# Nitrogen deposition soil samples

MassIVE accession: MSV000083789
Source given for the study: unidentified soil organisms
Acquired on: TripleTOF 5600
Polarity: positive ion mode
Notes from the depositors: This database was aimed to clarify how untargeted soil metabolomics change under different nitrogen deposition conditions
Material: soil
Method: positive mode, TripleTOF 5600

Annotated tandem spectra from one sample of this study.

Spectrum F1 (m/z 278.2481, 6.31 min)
67.0558=87|79.0549=55 (C6H7+)|81.0697=100 (C6H9+)|91.0537=36 (C7H7+)|93.0691=54 (C7H9+)|95.0857=99 (C7H11+)|105.0684=29|107.0846=31 (C8H11+)|109.1007=45 (C8H13+)|121.0977=24|123.1168=17 (C9H15+)|131.0867=22 (C10H11+)|147.1166=18 (C11H15+)|149.1322=21 (C11H17+)|170.1570=17|173.1321=24|243.2048=46|261.2209=35 (C18H29O+ (NH3 lost))
Result: The ion is C18H32NO+. Likely class: Fatty Acyls. (p = 0.98)

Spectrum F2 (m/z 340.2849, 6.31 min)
67.0555=15|69.0714=11|79.0543=7 (C6H7+)|81.0707=15 (C6H9+)|93.0708=19 (C7H9+)|95.0866=15 (C7H11+)|105.0678=15|107.0827=14|109.1049=11|133.1005=9 (C10H13+)|135.1196=13|165.1274=12 (C11H17O+)|193.1561=11|235.1698=20|305.2480=100 (C20H33O2+ (H2O + NH3 lost))|322.2552=10|322.2766=23 (C20H36NO2+ (H2O lost))|323.2599=49 (C20H35O3+ (NH3 lost))
Result: The ion is C20H38NO3+. (p = 1.00)

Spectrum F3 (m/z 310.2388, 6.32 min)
57.0720=20|67.0563=8|79.0549=10 (C6H7+)|81.0700=11 (C6H9+)|91.0548=10 (C7H7+)|93.0711=7 (C7H9+)|95.0505=9|95.0865=7 (C7H11+)|105.0708=10 (C8H9+)|127.1117=14 (C8H15O+)|147.1173=9 (C11H15+)|149.0957=28 (C10H13O+)|179.1430=11 (C12H19O+)|229.1953=7 (C17H25+ (CH7NO3 lost))|247.2058=100 (C17H27O+ (CH5NO2 lost))|275.2027=35 (C18H27O2+ (H2O + NH3 lost))|292.2267=8 (C18H30NO2+ (H2O lost))|293.2114=19 (C18H29O3+ (NH3 lost))
Result: The ion is C18H32NO3+. (p = 1.00)

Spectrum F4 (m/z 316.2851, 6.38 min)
55.0558=36|57.0732=32|67.0548=52 (C5H7+)|69.0706=44 (C5H9+)|81.0698=97 (C6H9+)|83.0850=53 (C6H11+)|93.0691=41 (C7H9+)|95.0857=100 (C7H11+)|97.1005=50 (C7H13+)|109.1011=51 (C8H13+)|121.1009=32 (C9H13+)|133.1017=32 (C10H13+)|135.1155=42|245.2249=66|263.2378=67 (C18H31O+ (2 H2O + NH3 lost))|280.2590=33|281.2507=43|298.2730=43 (C18H36NO2+ (H2O lost))
Result: The ion is C18H38NO3+. (p = 1.00)

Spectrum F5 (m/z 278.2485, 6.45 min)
67.0550=75 (C5H7+)|79.0550=35 (C6H7+)|81.0704=100 (C6H9+)|91.0535=33 (C7H7+)|93.0706=39 (C7H9+)|95.0855=87 (C7H11+)|105.0695=19 (C8H9+)|107.0865=28 (C8H11+)|109.1006=45 (C8H13+)|121.0992=24|123.1168=16 (C9H15+)|131.0851=20 (C10H11+)|135.1151=17|159.1171=17|163.1474=18 (C12H19+)|173.1356=20|243.2106=26 (C18H27+ (H2O + NH3 lost))|261.2191=39
Result: The ion is C18H32NO+. Likely class: Fatty Acyls. (p = 0.98)

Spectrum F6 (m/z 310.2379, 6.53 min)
57.0746=19|67.0546=14 (C5H7+)|79.0554=17 (C6H7+)|81.0326=14 (C5H5O+)|81.0728=14|91.0556=24|93.0712=19|95.0500=15 (C6H7O+)|105.0701=19 (C8H9+)|117.0697=17 (C9H9+)|121.0668=16|121.0959=13|131.0866=13 (C10H11+)|149.0967=14 (C10H13O+)|247.2048=100 (C17H27O+ (CH5NO2 lost))|275.1937=24|275.2083=24|292.2264=30 (C18H30NO2+ (H2O lost))
Result: The ion is C18H32NO3+. (p = 0.98)

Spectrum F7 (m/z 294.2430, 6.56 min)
55.0564=30|67.0555=70|69.0715=32|79.0548=72 (C6H7+)|81.0704=100 (C6H9+)|91.0554=53 (C7H7+)|93.0705=64 (C7H9+)|95.0859=59 (C7H11+)|105.0687=33|107.0861=44 (C8H11+)|109.1017=37 (C8H13+)|119.0851=38 (C9H11+)|121.1019=42 (C9H13+)|135.1161=42 (C10H15+)|151.1113=41 (C10H15O+)|161.1353=43|221.1158=33|277.2152=96 (C18H29O2+ (NH3 lost))
Result: The ion is C18H32NO2+. (p = 0.99)

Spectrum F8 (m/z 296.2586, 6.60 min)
67.0553=27 (C5H7+)|69.0709=23 (C5H9+)|79.0549=21 (C6H7+)|81.0717=56|91.0543=23 (C7H7+)|93.0699=36 (C7H9+)|95.0857=75 (C7H11+)|97.1010=20 (C7H13+)|107.0844=35|109.1005=29 (C8H13+)|119.0877=23|121.1015=37 (C9H13+)|135.1155=25|243.2132=32|261.2235=42 (C18H29O+ (H2O + NH3 lost))|279.2304=100 (C18H31O2+ (NH3 lost))|281.0517=25|296.2575=36 (precursor)
Result: The ion is C18H34NO2+. (p = 1.00)

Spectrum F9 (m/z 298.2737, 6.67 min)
55.0552=36 (C4H7+)|67.0538=37 (C5H7+)|69.0706=52 (C5H9+)|79.0542=25 (C6H7+)|81.0711=91 (C6H9+)|83.0862=30 (C6H11+)|93.0688=53|95.0856=100 (C7H11+)|107.0847=34 (C8H11+)|109.1003=68 (C8H13+)|119.0832=33|121.0990=22|123.1170=21 (C9H15+)|147.1170=35 (C11H15+)|149.1360=25|245.2254=37 (C18H29+ (2 H2O + NH3 lost))|263.2383=53 (C18H31O+ (H2O + NH3 lost))|280.2600=40
Result: The ion is C18H36NO2+. (p = 1.00)

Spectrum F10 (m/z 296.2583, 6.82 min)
67.0561=61|69.0716=17|79.0557=21|81.0711=85 (C6H9+)|83.0865=19 (C6H11+)|93.0706=30 (C7H9+)|95.0865=100 (C7H11+)|99.0812=17 (C6H11O+)|107.0858=21 (C8H11+)|109.1019=43 (C8H13+)|111.0812=32 (C7H11O+)|121.1016=19 (C9H13+)|123.1175=17 (C9H15+)|135.1166=15 (C10H15+)|147.1167=19 (C11H15+)|261.2228=16 (C18H29O+ (H2O + NH3 lost))|279.2315=94 (C18H31O2+ (NH3 lost))|296.2575=24 (precursor)
Result: The ion is C18H34NO2+. (p = 0.99)

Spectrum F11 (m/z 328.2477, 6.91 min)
55.0561=19|79.0546=14 (C6H7+)|81.0704=18 (C6H9+)|83.0530=10|83.0855=18 (C6H11+)|93.0699=13 (C7H9+)|95.0468=7|95.0840=7|97.0998=27|107.0883=8|125.0957=25 (C8H13O+)|149.0966=7 (C10H13O+)|153.0913=13 (C9H13O2+)|171.1045=22 (C12H13N+•)|230.2452=38|275.1963=31|293.2098=100 (C18H29O3+ (H2O + NH3 lost))|311.2249=20
Result: The ion is C18H34NO4+. (p = 0.97)

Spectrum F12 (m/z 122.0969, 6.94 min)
51.0232=3 (C4H3+ (C4H9N lost))|53.0397=7 (C4H5+ (C4H7N lost))|53.0477=2|66.0492=5|77.0386=35 (C6H5+ (C2H7N lost))|79.0541=44 (C6H7+ (C2H5N lost))|80.0500=7 (C5H6N+ (C3H6 lost))|81.0739=5|106.0641=22|107.0711=25|120.0812=16|122.0956=100 (precursor)
Result: C8H12N+; most likely C8H11N as [M+H]+. No structure assigned. Likely class: Pyridines and derivatives. (p = 0.99).
Candidates for C8H11N [M+H]+, with the chance of each: 2,4,6-Trimethylpyridine, Cc1cc(C)nc(C)c1 (15%); 2,3,6-trimethylpyridine, Cc1ccc(C)c(C)n1 (6%); 2,3,5-Trimethylpyridine, Cc1cnc(C)c(C)c1 (4%); not listed (75%)

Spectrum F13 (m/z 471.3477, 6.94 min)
81.0706=26 (C6H9+)|95.0862=34 (C7H11+)|119.0932=13|133.0984=20|161.1329=30 (C12H17+)|171.1131=31|175.1469=31|177.1584=23|179.0698=24 (C10H11O3+)|189.1604=32|195.1258=33|201.1630=100 (C15H21+)|247.1694=42 (C16H23O2+)|280.2643=20|351.2429=44|453.3148=13|453.3364=56 (C30H45O3+ (H2O lost))|453.3554=13
Result: The ion is C30H47O4+. (p = 0.99)

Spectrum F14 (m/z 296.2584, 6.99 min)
57.0727=96|67.0561=63|69.0717=18|79.0555=31|81.0709=74 (C6H9+)|91.0554=19 (C7H7+)|93.0709=37 (C7H9+)|95.0866=64 (C7H11+)|107.0862=23 (C8H11+)|109.1014=57 (C8H13+)|119.0857=22 (C9H11+)|127.1121=77 (C8H15O+)|135.1172=44 (C10H15+)|153.1271=21 (C10H17O+)|169.1225=85 (C10H17O2+)|261.2220=26 (C18H29O+ (H2O + NH3 lost))|279.2320=100 (C18H31O2+ (NH3 lost))|296.2601=23 (precursor)
Result: The ion is C18H34NO2+. (p = 0.99)

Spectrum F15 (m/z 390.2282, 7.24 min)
91.0552=12 (C7H7+)|105.0706=46 (C8H9+)|107.0491=53 (C7H7O+)|119.0849=12 (C9H11+)|121.0662=14|133.0654=100 (C9H9O+)|145.0648=13 (C10H9O+)|147.0815=34 (C10H11O+)|163.0757=51 (C10H11O2+)|165.0926=9|173.0797=13|181.0847=28|189.0832=9|207.0990=11|245.2318=8|331.1577=9|337.2982=14|373.1856=39
Result: The ion is C22H32NO5+. (p = 0.99)

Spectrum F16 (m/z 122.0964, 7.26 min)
41.0415=7|51.0248=3|53.0415=4|65.0393=5 (C5H5+ (C3H7N lost))|66.0458=2|67.0546=1 (C5H7+ (C3H5N lost))|77.0399=23|78.0407=3|79.0551=31 (C6H7+ (C2H5N lost))|80.0514=6|81.0686=7|92.0494=5 (C6H6N+ (C2H6 lost))|94.0676=4|105.0591=2|106.0656=25 (C7H8N+ (CH4 lost))|107.0729=24 (C7H9N+•)|120.0810=6|122.0968=100 (precursor)
Result: C8H12N+; most likely C8H11N as [M+H]+. No structure assigned. Likely class: Pyridines and derivatives. (p = 0.96).
Candidates for C8H11N [M+H]+, with the chance of each: 2,4,6-Trimethylpyridine, Cc1cc(C)nc(C)c1 (29%); 2,3,6-trimethylpyridine, Cc1ccc(C)c(C)n1 (6%); not listed (65%)

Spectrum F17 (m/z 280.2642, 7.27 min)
55.0560=44|67.0552=63 (C5H7+)|69.0706=48 (C5H9+)|79.0550=25 (C6H7+)|81.0703=100 (C6H9+)|83.0857=36 (C6H11+)|91.0545=29 (C7H7+)|93.0702=33 (C7H9+)|95.0853=89 (C7H11+)|105.0695=26 (C8H9+)|107.0850=18 (C8H11+)|109.1008=34 (C8H13+)|119.0850=25 (C9H11+)|123.1158=17|133.1006=22 (C10H13+)|245.2261=23 (C18H29+ (H2O + NH3 lost))|263.2335=23|280.2623=17 (precursor)
Result: The ion is C18H34NO+. Likely class: Fatty Acyls. (p = 1.00)

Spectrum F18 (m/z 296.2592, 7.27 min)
57.0722=64|67.0560=75|79.0553=45 (C6H7+)|81.0712=90|83.0865=20 (C6H11+)|91.0549=20 (C7H7+)|93.0708=48 (C7H9+)|95.0866=79 (C7H11+)|107.0864=34 (C8H11+)|109.1018=52 (C8H13+)|121.1012=33 (C9H13+)|127.1122=60 (C8H15O+)|135.1167=43 (C10H15+)|169.1229=100 (C10H17O2+)|233.2265=25 (C17H29+ (CH5NO2 lost))|261.2230=25 (C18H29O+ (H2O + NH3 lost))|279.2330=81 (C18H31O2+ (NH3 lost))|296.2561=25 (precursor)
Result: The ion is C18H34NO2+. (p = 1.00)

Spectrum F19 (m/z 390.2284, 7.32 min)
88.0763=12|91.0541=11 (C7H7+)|105.0696=41 (C8H9+)|107.0495=59 (C7H7O+)|119.0866=7 (C9H11+)|121.0643=21 (C8H9O+)|131.0504=17 (C9H7O+)|133.0646=100 (C9H9O+)|135.0828=11|145.0665=22|147.0784=52|155.0699=9 (C8H11O3+)|163.0759=46 (C10H11O2+)|173.0793=16|181.0860=20 (C10H13O3+)|289.1303=8|298.3118=26|373.1867=35
Result: The ion is C22H32NO5+. (p = 0.99)

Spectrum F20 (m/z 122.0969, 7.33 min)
41.0420=4|43.0589=2|51.0280=3|53.0416=3|53.0489=4|66.0478=2|77.0396=28 (C6H5+ (C2H7N lost))|78.0339=7 (C5H4N+ (C3H8 lost))|79.0547=30 (C6H7+ (C2H5N lost))|80.0521=3|81.0703=5 (C6H9+ (C2H3N lost))|91.0554=2 (C7H7+ (CH5N lost))|92.0487=5 (C6H6N+ (C2H6 lost))|105.0713=4|106.0661=35 (C7H8N+ (CH4 lost))|107.0735=12 (C7H9N+•)|120.0791=8|122.0965=100 (precursor)
Result: The ion is C8H12N+. Likely class: Pyridines and derivatives. (p = 1.00)
